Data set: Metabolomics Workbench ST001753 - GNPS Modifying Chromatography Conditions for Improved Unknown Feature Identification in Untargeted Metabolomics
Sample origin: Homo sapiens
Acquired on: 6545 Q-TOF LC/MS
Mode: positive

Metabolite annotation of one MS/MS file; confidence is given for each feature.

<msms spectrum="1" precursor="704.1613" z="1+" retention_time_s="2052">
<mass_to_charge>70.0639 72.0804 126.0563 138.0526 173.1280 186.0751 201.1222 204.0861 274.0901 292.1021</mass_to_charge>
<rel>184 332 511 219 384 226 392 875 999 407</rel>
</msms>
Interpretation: Formula only (level 4): C27H30FN3O18, [M+H]+.
Fragment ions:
70.0639 C4H8N+
72.0804 C4H10N+
126.0563 C3H9FNO3+
173.1280 C8H17N2O2+
186.0751 C8H12NO4+
201.1222 C9H17N2O3+
204.0861 C8H14NO5+

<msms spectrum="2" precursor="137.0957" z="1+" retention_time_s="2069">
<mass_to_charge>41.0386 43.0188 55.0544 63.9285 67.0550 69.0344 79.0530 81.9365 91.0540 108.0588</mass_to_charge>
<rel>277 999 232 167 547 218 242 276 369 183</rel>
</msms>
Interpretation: Ion formula C9H13O+; adduct and structure open. Confidence 0.98.
Fragment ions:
41.0386 C3H5+ (loss of C6H8O)
43.0188 C2H3O+ (loss of C7H10)
55.0544 C4H7+ (loss of C5H6O)
67.0550 C5H7+ (loss of C4H6O)
69.0344 C4H5O+ (loss of C5H8)
79.0530 C6H7+ (loss of C3H6O)
91.0540 C7H7+ (loss of C2H6O)

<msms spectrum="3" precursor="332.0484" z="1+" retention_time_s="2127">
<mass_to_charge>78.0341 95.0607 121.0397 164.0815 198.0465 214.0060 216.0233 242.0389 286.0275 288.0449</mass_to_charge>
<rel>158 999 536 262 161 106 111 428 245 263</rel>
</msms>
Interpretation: C15H11FN3O3S+ fits the precursor and fragments; [M+H]+ of C15H10FN3O3S. Structure not assigned.
Fragment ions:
198.0465 C11H5FN3+
286.0275 C13H8N3O3S+ (loss of C2H3F)
288.0449 C13H10N3O3S+ (loss of C2HF)
